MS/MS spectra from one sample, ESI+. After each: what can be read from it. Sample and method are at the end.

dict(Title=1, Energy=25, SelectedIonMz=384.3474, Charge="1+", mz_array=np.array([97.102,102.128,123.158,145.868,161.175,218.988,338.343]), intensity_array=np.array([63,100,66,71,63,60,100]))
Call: The ion is C23H46NO3+. Confidence 0.97. Observed at 1188 s.
Possible structures for C23H45NO3 [M+H]+ (probability): CCCCC(C)(CCCC)CCCCNC(=O)C(C)(C)CC(C)(C)C(=O)O, p=0.09; 5-(octadecylamino)-5-oxopentanoic acid, CCCCCCCCCCCCCCCCCCNC(=O)CCCC(=O)O, p=0.04; something else, p=0.87
Assigned peaks: 97.102: C7H13+; 102.128: C6H16N+; 338.343: C22H44NO+

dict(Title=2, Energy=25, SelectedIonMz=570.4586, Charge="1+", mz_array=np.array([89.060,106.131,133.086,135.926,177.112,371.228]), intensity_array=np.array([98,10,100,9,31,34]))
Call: Likely formula C29H60O9 ([M+NH4]+, ion C29H64NO9+). Confidence 0.95. Observed at 1189 s.
Possible structures for C29H60O9 [M+NH4]+ (probability): CCCCCCCCCCCC(C)OCCOCCOCCOCCOCCOCCOCCOCCO, p=0.26; CCCCCCCCCCCCCOCCOCCOCCOCCOCCOCCOCCOCCO, p=0.14; CCCCCCCCCCC(CC)OCCOCCOCCOCCOCCOCCOCCOCCO (in silico), p=0.04; CCCCCCC(CCCCCC)OCCOCCOCCOCCOCCOCCOCCOCCO (in silico), p=0.03; something else, p=0.53
Assigned peaks: 89.060: C4H9O2+; 133.086: C6H13O3+; 177.112: C8H17O4+

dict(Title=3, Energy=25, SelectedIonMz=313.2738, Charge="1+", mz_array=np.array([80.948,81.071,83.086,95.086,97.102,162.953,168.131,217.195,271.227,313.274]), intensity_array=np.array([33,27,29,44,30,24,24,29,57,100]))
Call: The ion is C19H37O3+. Confidence 1.00. Observed at 1190 s.
Assigned peaks: 81.071: C6H9+; 83.086: C6H11+; 95.086: C7H11+; 97.102: C7H13+; 271.227: C16H31O3+; 313.274: precursor

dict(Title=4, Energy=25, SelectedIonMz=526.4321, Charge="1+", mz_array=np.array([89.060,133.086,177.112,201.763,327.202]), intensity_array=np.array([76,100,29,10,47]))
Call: Likely formula C27H56O8 ([M+NH4]+, ion C27H60NO8+). Confidence 0.98. Observed at 1190 s.
Possible structures for C27H56O8 [M+NH4]+ (probability): CCCCCCCCCCCCCOCCOCCOCCOCCOCCOCCOCCO, p=0.19; CCCCCCCCCCCC(C)OCCOCCOCCOCCOCCOCCOCCO (in silico), p=0.10; something else, p=0.71
Assigned peaks: 327.202: C14H31O8+

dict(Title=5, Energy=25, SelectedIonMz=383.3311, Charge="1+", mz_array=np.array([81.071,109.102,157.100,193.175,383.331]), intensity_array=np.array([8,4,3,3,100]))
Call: The ion is C27H43O+. Class: Steroids and steroid derivatives. Confidence 1.00. Observed at 1192 s.
Possible structures (probability): 7-Oxocholesterol, CC(C)CCCC(C)C1CCC2C3C(=O)C=C4CC(O)CCC4(C)C3CCC12C as [M+H-H2O]+, p=0.30; CC(C)CCCC(C)C1CCC2C3C(C=O)=C4C=CCCC4(C)C3CCC12C as [M+H]+, p=0.13; CC(C)CCCC(C)C1CCC2C3CC(=O)C4=CC=CCC4(C)C3CCC12C as [M+H]+, p=0.06; CC(C)CCCC(C)C1CCC2C3C=CC4CC(=O)C=CC4(C)C3CCC12C as [M+H]+, p=0.04; something else, p=0.47
Assigned peaks: 81.071: C6H9+; 109.102: C8H13+; 383.331: precursor

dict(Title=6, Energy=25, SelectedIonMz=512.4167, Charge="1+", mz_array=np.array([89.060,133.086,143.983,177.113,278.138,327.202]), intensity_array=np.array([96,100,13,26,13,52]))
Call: Likely formula C26H54O8 ([M+NH4]+, ion C26H58NO8+). Confidence 0.96. Observed at 1194 s.
Possible structures for C26H54O8 [M+NH4]+ (probability): Dodecylheptaglycol, CCCCCCCCCCCCOCCOCCOCCOCCOCCOCCOCCO, p=0.30; CCCCCCCCCCC(C)OCCOCCOCCOCCOCCOCCOCCO (in silico), p=0.05; something else, p=0.65
Assigned peaks: 89.060: C4H9O2+; 133.086: C6H13O3+; 177.113: C8H17O4+; 327.202: C14H31O8+

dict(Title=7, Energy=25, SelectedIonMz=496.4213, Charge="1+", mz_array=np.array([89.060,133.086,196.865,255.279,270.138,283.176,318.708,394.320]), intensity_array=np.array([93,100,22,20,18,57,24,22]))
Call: The ion is C26H58NO7+. Confidence 0.92. Observed at 1194 s.
Assigned peaks: 283.176: C12H27O7+; 394.320: C20H44NO6+

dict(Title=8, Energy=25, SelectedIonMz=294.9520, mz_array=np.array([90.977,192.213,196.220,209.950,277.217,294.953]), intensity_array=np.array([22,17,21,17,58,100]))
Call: No annotation. Observed at 1195 s.

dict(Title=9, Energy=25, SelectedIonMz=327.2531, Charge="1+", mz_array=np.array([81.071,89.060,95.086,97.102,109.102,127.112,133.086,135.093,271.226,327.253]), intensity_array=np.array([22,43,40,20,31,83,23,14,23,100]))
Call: The ion is C19H35O4+. Confidence 1.00. Observed at 1197 s.
Assigned peaks: 81.071: C6H9+; 95.086: C7H11+; 97.102: C7H13+; 109.102: C8H13+; 127.112: C8H15O+; 327.253: precursor

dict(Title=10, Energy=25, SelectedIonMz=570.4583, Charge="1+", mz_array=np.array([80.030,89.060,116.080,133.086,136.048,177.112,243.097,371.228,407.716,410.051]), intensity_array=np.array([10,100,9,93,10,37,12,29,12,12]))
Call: Likely formula C29H60O9 ([M+NH4]+, ion C29H64NO9+). Confidence 0.93. Observed at 1197 s.
Possible structures for C29H60O9 [M+NH4]+ (probability): CCCCCCCCCCCC(C)OCCOCCOCCOCCOCCOCCOCCOCCO, p=0.26; CCCCCCCCCCCCCOCCOCCOCCOCCOCCOCCOCCOCCO, p=0.14; CCCCCCCCCCC(CC)OCCOCCOCCOCCOCCOCCOCCOCCO (in silico), p=0.04; CCCCCCC(CCCCCC)OCCOCCOCCOCCOCCOCCOCCOCCO (in silico), p=0.03; something else, p=0.53
Assigned peaks: 89.060: C4H9O2+; 133.086: C6H13O3+; 177.112: C8H17O4+

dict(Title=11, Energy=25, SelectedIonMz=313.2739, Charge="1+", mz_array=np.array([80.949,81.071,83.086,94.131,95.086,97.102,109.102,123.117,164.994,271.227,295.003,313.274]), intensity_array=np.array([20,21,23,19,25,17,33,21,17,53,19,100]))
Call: The ion is C19H37O3+. Confidence 0.99. Observed at 1198 s.
Assigned peaks: 81.071: C6H9+; 83.086: C6H11+; 95.086: C7H11+; 97.102: C7H13+; 109.102: C8H13+; 123.117: C9H15+; 271.227: C16H31O3+; 313.274: precursor

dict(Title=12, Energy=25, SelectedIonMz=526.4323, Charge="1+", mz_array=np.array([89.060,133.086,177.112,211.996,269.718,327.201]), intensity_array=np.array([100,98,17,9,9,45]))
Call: Likely formula C27H56O8 ([M+NH4]+, ion C27H60NO8+). Confidence 0.98. Observed at 1199 s.
Possible structures for C27H56O8 [M+NH4]+ (probability): CCCCCCCCCCCCCOCCOCCOCCOCCOCCOCCOCCO, p=0.19; CCCCCCCCCCCC(C)OCCOCCOCCOCCOCCOCCOCCO (in silico), p=0.10; something else, p=0.71

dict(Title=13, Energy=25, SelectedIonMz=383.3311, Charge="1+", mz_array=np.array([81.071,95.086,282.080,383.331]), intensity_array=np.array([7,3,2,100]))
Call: The ion is C27H43O+. Confidence 0.97. Observed at 1200 s.
Possible structures (probability): 3,5-cholestadien-7-one, CC(C)CCCC(C)C1CCC2C3C(=O)C=C4C=CCCC4(C)C3CCC12C as [M+H]+, p=0.42; CC(C)CCCC(C)C1CCC2C3C(C=O)=C4C=CCCC4(C)C3CCC12C as [M+H]+, p=0.11; CC(C)CCCC(C)C1CCC2C3C(O)C4OC45CC(O)CCC5(C)C3CCC12C as [M+H-2H2O]+, p=0.06; something else, p=0.41
Assigned peaks: 81.071: C6H9+; 95.086: C7H11+; 383.331: precursor

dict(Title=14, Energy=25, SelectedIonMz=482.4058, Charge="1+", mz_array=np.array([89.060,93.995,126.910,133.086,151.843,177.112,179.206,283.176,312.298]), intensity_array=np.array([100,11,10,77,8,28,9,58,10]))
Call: Likely formula C25H52O7 ([M+NH4]+, ion C25H56NO7+). Class: Organooxygen compounds. Confidence 0.92. Observed at 1202 s.
Possible structures for C25H52O7 [M+NH4]+ (probability): CCCCCCCCCCCCCOCCOCCOCCOCCOCCOCCO, p=0.28; CCCCCCCCCCCC(C)OCCOCCOCCOCCOCCOCCO (in silico), p=0.06; something else, p=0.66
Assigned peaks: 283.176: C12H27O7+

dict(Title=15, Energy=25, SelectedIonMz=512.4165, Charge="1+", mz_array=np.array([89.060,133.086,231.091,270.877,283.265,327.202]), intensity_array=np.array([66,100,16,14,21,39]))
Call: Likely formula C26H54O8 ([M+NH4]+, ion C26H58NO8+). Confidence 0.93. Observed at 1202 s.
Possible structures for C26H54O8 [M+NH4]+ (probability): Dodecylheptaglycol, CCCCCCCCCCCCOCCOCCOCCOCCOCCOCCOCCO, p=0.30; CCCCCCCCCCC(C)OCCOCCOCCOCCOCCOCCOCCO (in silico), p=0.05; something else, p=0.65
Assigned peaks: 89.060: C4H9O2+; 133.086: C6H13O3+; 327.202: C14H31O8+

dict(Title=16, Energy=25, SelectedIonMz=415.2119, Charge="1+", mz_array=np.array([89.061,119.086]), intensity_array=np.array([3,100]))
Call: The ion is C24H31O6+. Confidence 0.91. Observed at 1203 s.
Possible structures for C24H30O6 [M+H]+ (probability): Dimethyldibenzylidene sorbitol, Cc1ccc(C2OC3COC(c4ccc(C)c(C)c4)OC3C(C(O)CO)O2)cc1C, p=0.28; CCc1ccc(C2OC3COC(c4ccc(CC)cc4)OC3C(C(O)CO)O2)cc1, p=0.08; something else, p=0.64
Assigned peaks: 119.086: C9H11+

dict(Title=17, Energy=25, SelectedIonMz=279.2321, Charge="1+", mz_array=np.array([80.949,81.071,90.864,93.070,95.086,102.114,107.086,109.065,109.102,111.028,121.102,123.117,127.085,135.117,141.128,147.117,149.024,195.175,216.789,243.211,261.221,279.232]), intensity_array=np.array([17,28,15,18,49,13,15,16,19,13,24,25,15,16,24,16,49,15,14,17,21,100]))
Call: The ion is C18H31O2+. Confidence 1.00. Observed at 1204 s.
Assigned peaks: 81.071: C6H9+; 93.070: C7H9+; 95.086: C7H11+; 107.086: C8H11+; 109.065: C7H9O+; 109.102: C8H13+; 121.102: C9H13+; 123.117: C9H15+; 135.117: C10H15+; 141.128: C9H17O+; 195.175: C13H23O+; 279.232: precursor

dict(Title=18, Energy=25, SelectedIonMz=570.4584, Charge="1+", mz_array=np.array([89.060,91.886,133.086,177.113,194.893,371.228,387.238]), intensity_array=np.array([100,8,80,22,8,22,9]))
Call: Likely formula C29H60O9 ([M+NH4]+, ion C29H64NO9+). Confidence 0.95. Observed at 1205 s.
Possible structures for C29H60O9 [M+NH4]+ (probability): CCCCCCCCCCCC(C)OCCOCCOCCOCCOCCOCCOCCOCCO, p=0.26; CCCCCCCCCCCCCOCCOCCOCCOCCOCCOCCOCCOCCO, p=0.14; CCCCCCCCCCC(CC)OCCOCCOCCOCCOCCOCCOCCOCCO (in silico), p=0.04; CCCCCCC(CCCCCC)OCCOCCOCCOCCOCCOCCOCCOCCO (in silico), p=0.03; something else, p=0.53
Assigned peaks: 89.060: C4H9O2+; 133.086: C6H13O3+; 177.113: C8H17O4+; 371.228: C16H35O9+

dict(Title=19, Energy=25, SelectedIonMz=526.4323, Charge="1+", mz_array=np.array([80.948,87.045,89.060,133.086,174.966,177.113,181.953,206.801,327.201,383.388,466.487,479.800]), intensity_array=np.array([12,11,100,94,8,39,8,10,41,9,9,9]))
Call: Likely formula C27H56O8 ([M+NH4]+, ion C27H60NO8+). Confidence 0.96. Observed at 1207 s.
Possible structures for C27H56O8 [M+NH4]+ (probability): CCCCCCCCCCCCCOCCOCCOCCOCCOCCOCCOCCO, p=0.19; CCCCCCCCCCCC(C)OCCOCCOCCOCCOCCOCCOCCO (in silico), p=0.10; something else, p=0.71
Assigned peaks: 87.045: C4H7O2+

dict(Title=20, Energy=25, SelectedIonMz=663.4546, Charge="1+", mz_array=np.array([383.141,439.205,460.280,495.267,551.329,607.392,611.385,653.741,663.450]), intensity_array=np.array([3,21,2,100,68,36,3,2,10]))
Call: [M+H]+ of Tris(2,4-di-tert-butylphenyl)phosphate (C42H63O4P); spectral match. CC(C)(C)c1ccc(OP(=O)(Oc2ccc(C(C)(C)C)cc2C(C)(C)C)Oc2ccc(C(C)(C)C)cc2C(C)(C)C)c(C(C)(C)C)c1. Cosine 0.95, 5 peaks. Observed at 1208 s.
Assigned peaks: 383.141: C22H24O4P+; 439.205: C26H32O4P+; 551.329: C34H48O4P+; 663.450: precursor

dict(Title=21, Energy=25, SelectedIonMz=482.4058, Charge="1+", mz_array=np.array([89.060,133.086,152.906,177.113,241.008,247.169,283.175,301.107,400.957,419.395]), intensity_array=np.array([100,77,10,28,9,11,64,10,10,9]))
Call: Likely formula C25H52O7 ([M+NH4]+, ion C25H56NO7+). Confidence 0.91. Observed at 1210 s.
Possible structures for C25H52O7 [M+NH4]+ (probability): CCCCCCCCCCCCCOCCOCCOCCOCCOCCOCCO, p=0.28; CCCCCCCCCCCC(C)OCCOCCOCCOCCOCCOCCO (in silico), p=0.06; something else, p=0.66

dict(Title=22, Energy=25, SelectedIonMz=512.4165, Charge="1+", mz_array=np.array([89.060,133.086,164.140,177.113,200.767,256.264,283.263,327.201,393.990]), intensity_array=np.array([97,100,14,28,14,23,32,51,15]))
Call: The ion is C26H58NO8+. Confidence 0.99. Observed at 1210 s.
Assigned peaks: 89.060: C4H9O2+; 133.086: C6H13O3+; 177.113: C8H17O4+; 256.264: C16H34NO+

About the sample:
Organism or sample type: Homo sapiens
Mass spectrometer: Thermo Q Exactive Orbitrap
Run details: genotype: STBD1 knockdown (shSTBD1); material: renal cancer cells; method: positive ion mode; strain: RCC4; medium: DMEM with 10% fetal bovine serum; extract: methanol-chloroform lipid extraction
Title: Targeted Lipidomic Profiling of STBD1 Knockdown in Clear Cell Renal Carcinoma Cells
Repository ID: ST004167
